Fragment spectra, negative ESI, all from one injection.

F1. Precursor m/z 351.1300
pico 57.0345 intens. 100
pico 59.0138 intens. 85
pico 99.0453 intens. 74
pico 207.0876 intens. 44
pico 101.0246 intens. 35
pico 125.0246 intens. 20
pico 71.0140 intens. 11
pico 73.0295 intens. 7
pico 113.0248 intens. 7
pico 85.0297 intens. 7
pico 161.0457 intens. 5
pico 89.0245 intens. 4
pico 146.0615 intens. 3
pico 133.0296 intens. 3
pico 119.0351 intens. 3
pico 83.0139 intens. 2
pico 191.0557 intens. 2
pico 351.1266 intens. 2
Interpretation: Composition C14H23O10-; not identified further. Estimated probability 1.00. Collision energy 27.5.
Assigned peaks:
351.1266 precursor
207.0876 C8H15O6- (C6H8O4 lost)
161.0457 C6H9O5- (C8H14O5 lost)
125.0246 C6H5O3-
113.0248 C5H5O3-
101.0246 C4H5O3-
99.0453 C5H7O2-
85.0297 C4H5O2-
73.0295 C3H5O2-
71.0140 C3H3O2-
59.0138 C2H3O2-
57.0345 C3H5O-

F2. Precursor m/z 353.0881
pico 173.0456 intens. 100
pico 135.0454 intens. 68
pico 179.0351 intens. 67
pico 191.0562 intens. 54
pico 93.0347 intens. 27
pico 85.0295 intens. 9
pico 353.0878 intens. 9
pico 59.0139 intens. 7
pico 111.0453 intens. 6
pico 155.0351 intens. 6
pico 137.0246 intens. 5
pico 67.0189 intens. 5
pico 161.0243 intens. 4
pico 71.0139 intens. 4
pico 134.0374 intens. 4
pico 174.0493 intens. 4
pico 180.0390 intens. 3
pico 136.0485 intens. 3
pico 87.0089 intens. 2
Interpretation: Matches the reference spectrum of Cryptochlorogenic acid. Formula C16H18O9, ion [M-H]-, structure O=C(C=Cc1ccc(O)c(O)c1)OC1C(O)CC(O)(C(=O)O)CC1O. Belongs to Organic oxygen compounds / Organooxygen compounds. Collision energy 27.5.
Assigned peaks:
353.0878 precursor
191.0562 C7H11O6- quinate
179.0351 C9H7O4- caffeate
173.0456 C7H9O5- (piece *C1C(O)CC(O)(C(=O)O)CC1O)
161.0243 C9H5O3- (piece *C(=O)C=Cc1ccc(O)c(O)c1)
155.0351 C7H7O4- (C9H10O5 lost)
137.0246 C7H5O3-
135.0454 C8H7O2- (piece *C=Cc1ccc(O)c(O)c1)
111.0453 C6H7O2-
93.0347 C6H5O-
87.0089 C3H3O3-
85.0295 C4H5O2-
71.0139 C3H3O2-
67.0189 C4H3O-
59.0139 C2H3O2- acetate or sugar cross-ring ion

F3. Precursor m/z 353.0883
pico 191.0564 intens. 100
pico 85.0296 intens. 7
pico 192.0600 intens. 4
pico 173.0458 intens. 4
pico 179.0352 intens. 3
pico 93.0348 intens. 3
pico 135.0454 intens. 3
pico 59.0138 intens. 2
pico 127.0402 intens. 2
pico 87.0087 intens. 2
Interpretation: Neutral formula C16H18O9 ([M-H]-); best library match Chlorogenic Acid, SMILES O=C(C=Cc1ccc(O)c(O)c1)OC1CC(O)(C(=O)O)CC(O)C1O. The isomer 1-Caffeoylquinic acid (O=C(C=Cc1ccc(O)c(O)c1)OC1(C(=O)O)CC(O)C(O)C(O)C1) fits about as well. Collision energy 27.5.
Assigned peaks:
191.0564 C7H11O6- (C9H6O3 lost)
135.0454 C8H7O2-
127.0402 C6H7O3-
93.0348 C6H5O-
87.0087 C3H3O3-
85.0296 C4H5O2-

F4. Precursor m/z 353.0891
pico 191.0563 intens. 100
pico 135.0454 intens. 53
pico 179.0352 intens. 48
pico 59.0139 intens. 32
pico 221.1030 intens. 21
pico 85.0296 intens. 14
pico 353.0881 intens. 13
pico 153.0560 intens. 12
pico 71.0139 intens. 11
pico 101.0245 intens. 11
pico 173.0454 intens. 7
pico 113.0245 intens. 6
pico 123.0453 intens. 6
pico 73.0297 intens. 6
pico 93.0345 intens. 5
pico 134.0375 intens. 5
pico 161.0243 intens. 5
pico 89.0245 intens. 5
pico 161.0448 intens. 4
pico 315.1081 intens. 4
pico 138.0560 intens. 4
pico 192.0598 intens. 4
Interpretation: [M-H]- of C16H18O9. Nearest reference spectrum Chlorogenic Acid, O=C(C=Cc1ccc(O)c(O)c1)OC1CC(O)(C(=O)O)CC(O)C1O; the fit is partial, so an isomer is as likely. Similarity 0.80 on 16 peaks. Collision energy 27.5.
Assigned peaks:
353.0881 precursor
191.0563 C7H11O6- (C9H6O3 lost)
179.0352 C9H7O4- (C7H10O5 lost)
173.0454 C7H9O5- (C9H8O4 lost)
161.0243 C9H5O3- (C7H12O6 lost)
135.0454 C8H7O2-
93.0345 C6H5O-
85.0296 C4H5O2-
71.0139 C3H3O2-
59.0139 C2H3O2-

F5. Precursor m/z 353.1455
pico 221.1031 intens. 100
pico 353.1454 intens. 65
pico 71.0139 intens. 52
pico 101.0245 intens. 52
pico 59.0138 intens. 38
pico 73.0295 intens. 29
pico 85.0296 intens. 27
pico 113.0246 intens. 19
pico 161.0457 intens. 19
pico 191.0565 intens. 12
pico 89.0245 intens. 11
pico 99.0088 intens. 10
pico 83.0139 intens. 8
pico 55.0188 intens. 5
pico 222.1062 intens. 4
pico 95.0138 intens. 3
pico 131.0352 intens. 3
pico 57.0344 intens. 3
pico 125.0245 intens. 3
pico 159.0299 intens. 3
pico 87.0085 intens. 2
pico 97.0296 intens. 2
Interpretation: Ion C14H25O10-, likely [M-H]- of C14H26O10; structure open. Class: Organooxygen compounds. Estimated probability 0.99. Collision energy 27.5.
Candidates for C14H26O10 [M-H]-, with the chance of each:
0.47 CCCOC1OC(CO)C(O)C(O)C1OC1OCC(O)C(O)C1O
0.15 CC(C)OC1OC(COC2OCC(O)(CO)C2O)C(O)C(O)C1O
0.38 not listed
Assigned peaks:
353.1454 precursor
221.1031 C9H17O6- (C5H8O4 lost)
191.0565 C7H11O6- (C7H14O4 lost)
161.0457 C6H9O5- (C8H16O5 lost)
113.0246 C5H5O3-
101.0245 C4H5O3-
99.0088 C4H3O3-
89.0245 C3H5O3-
85.0296 C4H5O2-
83.0139 C4H3O2-
73.0295 C3H5O2-
71.0139 C3H3O2-
59.0138 C2H3O2-
55.0188 C3H3O-

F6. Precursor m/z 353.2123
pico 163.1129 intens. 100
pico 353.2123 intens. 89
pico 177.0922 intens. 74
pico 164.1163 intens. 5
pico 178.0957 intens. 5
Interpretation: Ion C23H29O3-, likely [M-H]- of C23H30O3; structure open. Class: Benzene and substituted derivatives. Estimated probability 1.00. Collision energy 27.5.
Candidates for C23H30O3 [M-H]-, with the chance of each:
0.10 Cc1cc(Cc2cc(C)cc(C(C)(C)C=O)c2O)c(O)c(C(C)(C)C)c1 (in silico)
0.09 Cc1cc(C(C)(C)C)cc(Cc2cc(C(C)(C)C)cc(C=O)c2O)c1O
0.04 Cc1cc(Cc2cc(C=O)cc(C(C)(C)C)c2O)c(O)c(C(C)(C)C)c1 (in silico)
0.03 bis(3-tert-butyl-2-hydroxy-5-methylphenyl)methanone, Cc1cc(C(=O)c2cc(C)cc(C(C)(C)C)c2O)c(O)c(C(C)(C)C)c1
0.74 not listed
Assigned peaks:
353.2123 precursor
177.0922 C11H13O2- (C12H16O lost)
163.1129 C11H15O- (C12H14O2 lost)

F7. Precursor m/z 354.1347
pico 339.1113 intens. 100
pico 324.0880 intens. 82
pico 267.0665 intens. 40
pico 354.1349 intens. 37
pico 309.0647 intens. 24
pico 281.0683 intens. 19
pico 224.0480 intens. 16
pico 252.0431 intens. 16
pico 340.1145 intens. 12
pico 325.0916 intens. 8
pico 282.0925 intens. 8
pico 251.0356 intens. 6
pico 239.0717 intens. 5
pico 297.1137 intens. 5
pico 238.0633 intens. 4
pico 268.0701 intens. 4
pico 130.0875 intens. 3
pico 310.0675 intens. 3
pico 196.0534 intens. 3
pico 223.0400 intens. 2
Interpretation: Ion C20H20NO5-, likely [M-H]- of C20H21NO5; structure open. Estimated probability 0.99. Collision energy 27.5.
Assigned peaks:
354.1349 precursor
339.1113 C19H17NO5-•
324.0880 C18H14NO5- (C2H6 lost)
297.1137 C18H17O4- (C2H3NO lost)
282.0925 C20H12NO- (H8O4 lost)
267.0665 C16H11O4- (C4H9NO lost)
252.0431 C15H8O4-•
239.0717 C15H11O3- (C5H9NO2 lost)
224.0480 C14H8O3-•

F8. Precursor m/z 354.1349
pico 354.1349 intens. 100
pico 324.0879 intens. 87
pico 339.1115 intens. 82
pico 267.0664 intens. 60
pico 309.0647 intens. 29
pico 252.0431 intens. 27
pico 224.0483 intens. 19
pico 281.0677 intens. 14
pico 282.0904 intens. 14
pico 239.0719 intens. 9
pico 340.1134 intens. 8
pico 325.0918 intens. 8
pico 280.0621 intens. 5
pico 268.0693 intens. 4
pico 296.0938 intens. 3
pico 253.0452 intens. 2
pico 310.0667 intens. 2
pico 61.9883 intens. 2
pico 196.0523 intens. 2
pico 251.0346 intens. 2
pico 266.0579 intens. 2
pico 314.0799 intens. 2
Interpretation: Ion C20H20NO5-, likely [M-H]- of C20H21NO5; structure open. Estimated probability 0.99. Collision energy 27.5.
Assigned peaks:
354.1349 precursor
339.1115 C19H17NO5-•
324.0879 C18H14NO5- (C2H6 lost)
282.0904 C17H14O4-•
280.0621 C16H10NO4- (C4H10O lost)
267.0664 C16H11O4- (C4H9NO lost)
252.0431 C15H8O4-•
239.0719 C15H11O3- (C5H9NO2 lost)
224.0483 C14H8O3-•

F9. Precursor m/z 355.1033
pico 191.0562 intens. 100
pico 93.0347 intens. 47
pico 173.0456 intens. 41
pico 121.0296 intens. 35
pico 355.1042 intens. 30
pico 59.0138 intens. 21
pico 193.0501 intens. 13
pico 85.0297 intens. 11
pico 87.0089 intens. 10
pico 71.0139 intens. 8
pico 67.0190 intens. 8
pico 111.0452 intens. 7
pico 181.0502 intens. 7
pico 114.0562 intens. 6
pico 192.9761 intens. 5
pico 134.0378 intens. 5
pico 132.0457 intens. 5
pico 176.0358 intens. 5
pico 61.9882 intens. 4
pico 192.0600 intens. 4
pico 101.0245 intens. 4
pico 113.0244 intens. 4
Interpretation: Ion C16H19O9-, likely [M-H]- of C16H20O9; structure open. Estimated probability 0.97. Collision energy 27.5.
Candidates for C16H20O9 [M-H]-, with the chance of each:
0.15 O=C(CCc1ccc(O)c(O)c1)OC1CC(O)(C(=O)O)CC(O)C1O
0.09 O=C(CC(O)c1ccc(O)cc1)OC1CC(O)(C(=O)O)CC(O)C1O (in silico)
0.76 not listed
Assigned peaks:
355.1042 precursor
193.0501 C10H9O4- (C6H10O5 lost)
191.0562 C7H11O6- (C9H8O3 lost)
181.0502 C9H9O4- (C7H10O5 lost)
173.0456 C7H9O5- (C9H10O4 lost)
121.0296 C7H5O2-
111.0452 C6H7O2-
101.0245 C4H5O3-
93.0347 C6H5O-
87.0089 C3H3O3-
85.0297 C4H5O2-
71.0139 C3H3O2-
67.0190 C4H3O-
59.0138 C2H3O2-

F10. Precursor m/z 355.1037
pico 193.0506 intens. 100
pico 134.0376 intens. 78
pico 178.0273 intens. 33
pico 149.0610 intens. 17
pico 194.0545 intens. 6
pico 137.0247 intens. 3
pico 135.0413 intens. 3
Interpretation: [M-H]- of C16H20O9: Feruloyl Hexoside, COc1cc(C=CC(=O)OC2OC(CO)C(O)C(O)C2O)ccc1O, or an isomer much like it. Class: Cinnamic acids and derivatives. Estimated probability 0.94. Collision energy 27.5.
Candidates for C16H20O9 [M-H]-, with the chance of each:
0.41 Feruloyl Hexoside, COc1cc(C=CC(=O)OC2OC(CO)C(O)C(O)C2O)ccc1O
0.59 not listed
Assigned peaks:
193.0506 C10H9O4- (C6H10O5 lost)
178.0273 C9H6O4-•
149.0610 C9H9O2-
134.0376 C8H6O2-•

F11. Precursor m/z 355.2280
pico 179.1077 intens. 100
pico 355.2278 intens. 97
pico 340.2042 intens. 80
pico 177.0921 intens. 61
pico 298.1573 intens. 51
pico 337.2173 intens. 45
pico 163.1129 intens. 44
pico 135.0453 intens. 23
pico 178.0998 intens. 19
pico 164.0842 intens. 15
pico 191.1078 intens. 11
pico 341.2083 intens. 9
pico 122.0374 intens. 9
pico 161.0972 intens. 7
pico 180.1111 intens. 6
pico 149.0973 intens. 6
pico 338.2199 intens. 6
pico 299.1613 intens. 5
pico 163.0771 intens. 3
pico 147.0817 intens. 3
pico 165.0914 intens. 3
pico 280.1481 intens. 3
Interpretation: Ion C23H31O3-, likely [M-H]- of C23H32O3; structure open. Estimated probability 0.99. Collision energy 27.5.
Assigned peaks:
355.2278 precursor
340.2042 C22H28O3-•
337.2173 C23H29O2- (H2O lost)
298.1573 C19H22O3-•
191.1078 C12H15O2- (C11H16O lost)
179.1077 C11H15O2- (C12H16O lost)
178.0998 C11H14O2-•
177.0921 C11H13O2- (C12H18O lost)
164.0842 C10H12O2-•
163.1129 C11H15O- (C12H16O2 lost)
161.0972 C11H13O- (C12H18O2 lost)
149.0973 C10H13O-
135.0453 C8H7O2-

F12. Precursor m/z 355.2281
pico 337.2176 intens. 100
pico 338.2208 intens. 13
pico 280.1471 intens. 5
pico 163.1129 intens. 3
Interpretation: Ion C23H31O3-, likely [M-H]- of C23H32O3; structure open. Class: Benzene and substituted derivatives. Estimated probability 0.99. Collision energy 27.5.
Candidates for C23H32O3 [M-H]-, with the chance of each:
0.15 Cc1cc(O)c(C(C)(C)C)cc1C(O)c1cc(C(C)(C)C)c(O)cc1C (in silico)
0.03 Cc1cc(C(O)c2cc(C)c(O)c(C(C)(C)C)c2)cc(C(C)(C)C)c1O (in silico)
0.82 not listed
Assigned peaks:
337.2176 C23H29O2- (H2O lost)

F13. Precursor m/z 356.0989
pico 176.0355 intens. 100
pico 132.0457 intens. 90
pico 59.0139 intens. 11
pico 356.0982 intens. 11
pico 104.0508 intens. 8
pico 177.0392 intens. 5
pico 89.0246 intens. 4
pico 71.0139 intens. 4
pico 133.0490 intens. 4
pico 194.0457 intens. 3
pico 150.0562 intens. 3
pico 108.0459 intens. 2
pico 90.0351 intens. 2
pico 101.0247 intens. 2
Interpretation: Ion C15H18NO9-, likely [M-H]- of C15H19NO9; structure open. Estimated probability 0.99. Collision energy 27.5.
Assigned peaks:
356.0982 precursor
176.0355 C9H6NO3- (C6H12O6 lost)
132.0457 C8H6NO-
104.0508 C7H6N-
89.0246 C3H5O3-
71.0139 C3H3O2-
59.0139 C2H3O2-

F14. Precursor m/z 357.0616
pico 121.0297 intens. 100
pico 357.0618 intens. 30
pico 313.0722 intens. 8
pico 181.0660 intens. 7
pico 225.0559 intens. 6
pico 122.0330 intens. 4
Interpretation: Ion C18H13O8-, likely [M-H]- of C18H14O8; structure open. Estimated probability 0.98. Collision energy 27.5.
Candidates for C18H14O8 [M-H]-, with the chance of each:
0.30 4-[2-(4-carboxybenzoyl)oxyethoxycarbonyl]benzoic acid, O=C(O)c1ccc(C(=O)OCCOC(=O)c2ccc(C(=O)O)cc2)cc1
0.05 3-[2-(3-carboxybenzoyl)oxyethoxycarbonyl]benzoic acid, O=C(O)c1cccc(C(=O)OCCOC(=O)c2cccc(C(=O)O)c2)c1
0.65 not listed
Assigned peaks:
357.0618 precursor
313.0722 C17H13O6- (CO2 lost)
225.0559 C14H9O3- (C4H4O5 lost)
181.0660 C13H9O- (C5H4O7 lost)
121.0297 C7H5O2-

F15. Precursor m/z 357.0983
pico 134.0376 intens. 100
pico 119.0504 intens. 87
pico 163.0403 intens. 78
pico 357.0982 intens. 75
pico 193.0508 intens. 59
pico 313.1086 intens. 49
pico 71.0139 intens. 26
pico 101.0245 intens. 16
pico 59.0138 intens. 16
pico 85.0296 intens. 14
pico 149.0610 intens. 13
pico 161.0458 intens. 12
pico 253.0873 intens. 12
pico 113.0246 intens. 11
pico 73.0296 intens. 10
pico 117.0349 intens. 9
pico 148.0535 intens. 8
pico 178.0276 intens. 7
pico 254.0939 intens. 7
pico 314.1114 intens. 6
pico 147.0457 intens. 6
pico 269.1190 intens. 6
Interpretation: Composition C19H17O7-; not identified further. Estimated probability 1.00. Collision energy 27.5.
Assigned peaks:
357.0982 precursor
313.1086 C18H17O5- (CO2 lost)
269.1190 C17H17O3- (C2O4 lost)
253.0873 C16H13O3- (C3H4O4 lost)
193.0508 C10H9O4- (C9H8O3 lost)
163.0403 C9H7O3- (C10H10O4 lost)
161.0458 C6H9O5- (C13H8O2 lost)
149.0610 C9H9O2-
147.0457 C9H7O2-
134.0376 C8H6O2-•
119.0504 C8H7O-
117.0349 C8H5O-
113.0246 C5H5O3-
101.0245 C4H5O3-
85.0296 C4H5O2-
73.0296 C3H5O2-
71.0139 C3H3O2-
59.0138 C2H3O2-

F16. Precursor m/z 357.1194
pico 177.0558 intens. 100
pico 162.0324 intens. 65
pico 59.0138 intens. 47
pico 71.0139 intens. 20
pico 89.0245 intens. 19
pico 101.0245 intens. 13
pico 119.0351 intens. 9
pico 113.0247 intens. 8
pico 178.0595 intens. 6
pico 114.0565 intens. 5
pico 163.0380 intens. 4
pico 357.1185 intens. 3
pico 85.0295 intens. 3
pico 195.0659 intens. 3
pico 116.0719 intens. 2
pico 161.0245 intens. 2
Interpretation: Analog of Hydroxytyrosol 1-O-glucoside (OCC1OC(OCCc2ccc(O)c(O)c2)C(O)C(O)C1O); mass difference +42.0106, +C2H2O. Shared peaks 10, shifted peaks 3. Likely C16H22O9, observed as [M-H]-. The formula is firmer than the structure. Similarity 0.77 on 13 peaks. Collision energy 27.5.
Assigned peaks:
357.1185 precursor
195.0659 C10H11O4- (C6H10O5 lost)
177.0558 C10H9O3- (C6H12O6 lost)
119.0351 C4H7O4-
113.0247 C5H5O3-
101.0245 C4H5O3-
89.0245 C3H5O3-
85.0295 C4H5O2-
71.0139 C3H3O2-
59.0138 C2H3O2-

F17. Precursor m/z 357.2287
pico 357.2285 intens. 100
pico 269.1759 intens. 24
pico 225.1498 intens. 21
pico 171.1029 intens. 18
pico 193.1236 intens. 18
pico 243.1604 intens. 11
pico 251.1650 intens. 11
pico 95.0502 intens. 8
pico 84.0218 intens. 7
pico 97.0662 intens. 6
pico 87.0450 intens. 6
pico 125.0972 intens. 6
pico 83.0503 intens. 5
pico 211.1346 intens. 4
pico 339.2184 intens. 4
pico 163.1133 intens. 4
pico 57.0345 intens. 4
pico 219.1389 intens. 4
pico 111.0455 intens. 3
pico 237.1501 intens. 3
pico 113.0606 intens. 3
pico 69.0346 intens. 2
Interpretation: Ion C19H33O6-, likely [M-H]- of C19H34O6; structure open. Class: Fatty Acyls. Estimated probability 0.98. Collision energy 27.5.
Assigned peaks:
357.2285 precursor
339.2184 C19H31O5- (H2O lost)
269.1759 C15H25O4- (C4H8O2 lost)
251.1650 C15H23O3- (C4H10O3 lost)
243.1604 C13H23O4- (C6H10O2 lost)
237.1501 C14H21O3- (C5H12O3 lost)
225.1498 C13H21O3- (C6H12O3 lost)
211.1346 C12H19O3- (C7H14O3 lost)
193.1236 C12H17O2- (C7H16O4 lost)
171.1029 C9H15O3- (C10H18O3 lost)
163.1133 C11H15O- (C8H18O5 lost)
125.0972 C8H13O-
113.0606 C6H9O2-
111.0455 C6H7O2-
97.0662 C6H9O-
95.0502 C6H7O-
87.0450 C4H7O2-
83.0503 C5H7O-
69.0346 C4H5O-
57.0345 C3H5O-

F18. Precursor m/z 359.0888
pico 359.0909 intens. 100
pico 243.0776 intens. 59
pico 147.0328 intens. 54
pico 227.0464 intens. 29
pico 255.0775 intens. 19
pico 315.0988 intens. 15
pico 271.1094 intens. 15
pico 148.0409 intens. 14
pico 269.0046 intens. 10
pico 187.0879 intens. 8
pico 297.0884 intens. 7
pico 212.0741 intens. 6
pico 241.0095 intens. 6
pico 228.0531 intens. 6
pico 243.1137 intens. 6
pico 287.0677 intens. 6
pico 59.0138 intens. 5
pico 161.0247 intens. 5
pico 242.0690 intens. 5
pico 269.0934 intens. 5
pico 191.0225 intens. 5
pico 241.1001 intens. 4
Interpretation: Ion C17H15N2O7-, likely [M-H]- of C17H16N2O7; structure open. Estimated probability 0.96. Collision energy 27.5.
Assigned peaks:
359.0909 precursor
315.0988 C16H15N2O5- (CO2 lost)
297.0884 C16H13N2O4- (CH2O3 lost)
287.0677 C14H11N2O5- (C3H4O2 lost)
271.1094 C15H15N2O3- (C2O4 lost)
269.0934 C15H13N2O3- (C2H2O4 lost)
255.0775 C14H11N2O3- (C3H4O4 lost)
243.1137 C14H15N2O2- (C3O5 lost)
243.0776 C13H11N2O3- (C4H4O4 lost)
241.0095 C8H5N2O7- (C9H10 lost)
227.0464 C12H7N2O3- (C5H8O4 lost)
187.0879 C11H11N2O- (C6H4O6 lost)
161.0247 C9H5O3- (C8H10N2O4 lost)
148.0409 C8H6NO2-
147.0328 C8H5NO2-•
59.0138 C2H3O2-

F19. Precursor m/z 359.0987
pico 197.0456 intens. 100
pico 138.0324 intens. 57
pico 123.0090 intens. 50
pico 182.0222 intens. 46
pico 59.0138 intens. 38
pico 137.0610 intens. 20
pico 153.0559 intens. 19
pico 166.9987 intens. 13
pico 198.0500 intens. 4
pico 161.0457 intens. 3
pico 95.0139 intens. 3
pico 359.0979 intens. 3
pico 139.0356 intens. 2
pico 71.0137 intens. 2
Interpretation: Ion C15H19O10-, likely [M-H]- of C15H20O10; structure open. Class: Tannins. Estimated probability 0.99. Collision energy 27.5.
Assigned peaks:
359.0979 precursor
197.0456 C9H9O5- (C6H10O5 lost)
182.0222 C8H6O5-•
153.0559 C8H9O3-
138.0324 C7H6O3-•
137.0610 C8H9O2-
59.0138 C2H3O2-

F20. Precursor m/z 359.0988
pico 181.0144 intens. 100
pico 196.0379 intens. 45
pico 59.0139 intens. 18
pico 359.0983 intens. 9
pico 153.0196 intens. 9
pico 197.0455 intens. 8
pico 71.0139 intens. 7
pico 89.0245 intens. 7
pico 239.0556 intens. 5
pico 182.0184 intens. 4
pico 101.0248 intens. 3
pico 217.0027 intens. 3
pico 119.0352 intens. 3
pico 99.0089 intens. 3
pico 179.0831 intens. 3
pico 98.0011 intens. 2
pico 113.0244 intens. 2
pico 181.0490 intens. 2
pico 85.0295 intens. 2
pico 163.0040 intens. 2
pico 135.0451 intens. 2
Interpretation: Ion C15H19O10-, likely [M-H]- of C15H20O10; structure open. Estimated probability 0.99. Collision energy 27.5.
Assigned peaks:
359.0983 precursor
239.0556 C11H11O6- (C4H8O4 lost)
197.0455 C9H9O5- (C6H10O5 lost)
196.0379 C9H8O5-•
181.0144 C8H5O5- (C7H14O5 lost)
153.0196 C7H5O4-
89.0245 C3H5O3-
71.0139 C3H3O2-
59.0139 C2H3O2-

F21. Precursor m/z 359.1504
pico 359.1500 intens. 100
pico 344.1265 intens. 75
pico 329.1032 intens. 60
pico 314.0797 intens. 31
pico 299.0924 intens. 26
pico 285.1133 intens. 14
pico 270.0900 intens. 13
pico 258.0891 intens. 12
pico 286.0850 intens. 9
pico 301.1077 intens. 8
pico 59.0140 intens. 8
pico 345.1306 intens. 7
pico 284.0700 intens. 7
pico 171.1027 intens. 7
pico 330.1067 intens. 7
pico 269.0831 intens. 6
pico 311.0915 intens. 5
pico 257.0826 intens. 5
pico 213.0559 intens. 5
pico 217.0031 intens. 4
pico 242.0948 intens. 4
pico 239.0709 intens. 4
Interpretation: Composition C20H23O6-; not identified further. Estimated probability 1.00. Collision energy 27.5.
Assigned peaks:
359.1500 precursor
344.1265 C19H20O6-•
329.1032 C18H17O6- (C2H6 lost)
311.0915 C18H15O5- (C2H8O lost)
301.1077 C17H17O5- (C3H6O lost)
299.0924 C17H15O5- (C3H8O lost)
286.0850 C16H14O5-•
285.1133 C17H17O4- (C3H6O2 lost)
270.0900 C16H14O4-•
269.0831 C16H13O4- (C4H10O2 lost)
258.0891 C15H14O4-•
257.0826 C15H13O4- (C5H10O2 lost)
239.0709 C15H11O3- (C5H12O3 lost)
213.0559 C13H9O3- (C7H14O3 lost)
171.1027 C9H15O3- (C11H8O3 lost)
59.0140 C2H3O2-

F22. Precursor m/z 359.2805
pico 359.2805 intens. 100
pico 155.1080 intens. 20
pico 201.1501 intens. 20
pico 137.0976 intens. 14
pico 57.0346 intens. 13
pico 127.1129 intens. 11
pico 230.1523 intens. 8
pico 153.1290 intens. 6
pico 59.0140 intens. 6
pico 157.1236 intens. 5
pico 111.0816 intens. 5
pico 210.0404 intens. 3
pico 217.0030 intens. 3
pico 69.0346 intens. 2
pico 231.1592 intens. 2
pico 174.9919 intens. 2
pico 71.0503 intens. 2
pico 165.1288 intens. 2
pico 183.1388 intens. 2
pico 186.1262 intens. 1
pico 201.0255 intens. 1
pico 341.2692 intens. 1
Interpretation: Composition C20H39O5-; not identified further. Estimated probability 1.00. Collision energy 27.5.
Assigned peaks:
359.2805 precursor
341.2692 C20H37O4- (H2O lost)
201.1501 C11H21O3- (C9H18O2 lost)
183.1388 C11H19O2- (C9H20O3 lost)
165.1288 C11H17O- (C9H22O4 lost)
157.1236 C9H17O2-
155.1080 C9H15O2-
153.1290 C10H17O-
137.0976 C9H13O-
127.1129 C8H15O-
111.0816 C7H11O-
71.0503 C4H7O-
69.0346 C4H5O-
59.0140 C2H3O2-
57.0346 C3H5O-

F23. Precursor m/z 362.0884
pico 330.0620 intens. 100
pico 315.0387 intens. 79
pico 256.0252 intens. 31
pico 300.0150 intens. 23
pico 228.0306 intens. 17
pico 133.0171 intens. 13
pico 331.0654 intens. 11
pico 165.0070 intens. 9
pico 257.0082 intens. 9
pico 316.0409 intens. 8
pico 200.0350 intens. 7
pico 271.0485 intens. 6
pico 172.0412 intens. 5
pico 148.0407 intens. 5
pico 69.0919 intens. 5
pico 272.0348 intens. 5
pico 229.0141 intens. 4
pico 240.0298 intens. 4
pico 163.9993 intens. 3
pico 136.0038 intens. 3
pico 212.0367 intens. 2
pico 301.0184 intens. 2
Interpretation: Tentative composition C17H16NO8-. Estimated probability 0.58. Collision energy 27.5.
Assigned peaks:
330.0620 C16H12NO7- (CH4O lost)
315.0387 C15H9NO7-•
200.0350 C11H6NO3- (C6H10O5 lost)
172.0412 C10H6NO2- (C7H10O6 lost)
148.0407 C8H6NO2-

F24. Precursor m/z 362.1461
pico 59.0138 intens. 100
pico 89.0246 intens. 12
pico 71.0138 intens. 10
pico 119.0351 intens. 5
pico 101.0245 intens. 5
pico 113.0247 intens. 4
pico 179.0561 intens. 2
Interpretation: Composition C15H24NO9-; not identified further. Estimated probability 0.96. Collision energy 27.5.
Assigned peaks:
119.0351 C4H7O4-
113.0247 C5H5O3-
101.0245 C4H5O3-
89.0246 C3H5O3-
71.0138 C3H3O2-
59.0138 C2H3O2-

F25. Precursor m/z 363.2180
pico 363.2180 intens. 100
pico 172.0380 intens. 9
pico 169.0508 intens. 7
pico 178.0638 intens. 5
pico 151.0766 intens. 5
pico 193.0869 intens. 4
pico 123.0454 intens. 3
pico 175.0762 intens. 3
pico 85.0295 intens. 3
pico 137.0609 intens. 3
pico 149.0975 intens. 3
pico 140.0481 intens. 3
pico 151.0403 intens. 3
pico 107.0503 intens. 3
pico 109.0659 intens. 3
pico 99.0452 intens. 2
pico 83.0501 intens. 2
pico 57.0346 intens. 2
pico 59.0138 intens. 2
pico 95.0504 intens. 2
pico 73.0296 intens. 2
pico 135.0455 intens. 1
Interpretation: Ion C21H31O5-, likely [M-H]- of C21H32O5; structure open. Estimated probability 0.93. Collision energy 27.5.
Candidates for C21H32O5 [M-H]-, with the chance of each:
0.17 CC(C)=CCCC(C)=CC1CC(C)(O)C(CC2=C(O)CCC(O)C2=O)O1
0.83 not listed
Assigned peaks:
363.2180 precursor
193.0869 C11H13O3- (C10H18O2 lost)
178.0638 C10H10O3-•
175.0762 C11H11O2- (C10H20O3 lost)
172.0380 C7H8O5-•
169.0508 C8H9O4- (C13H22O lost)
151.0766 C9H11O2-
151.0403 C8H7O3-
149.0975 C10H13O-
140.0481 C7H8O3-•
137.0609 C8H9O2-
135.0455 C8H7O2-
123.0454 C7H7O2-
109.0659 C7H9O-
107.0503 C7H7O-
99.0452 C5H7O2-
95.0504 C6H7O-
85.0295 C4H5O2-
83.0501 C5H7O-
73.0296 C3H5O2-
59.0138 C2H3O2-
57.0346 C3H5O-

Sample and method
Source given for the study: Aconitum carmichaelii
Mass spectrometer: Q Exactive
Study: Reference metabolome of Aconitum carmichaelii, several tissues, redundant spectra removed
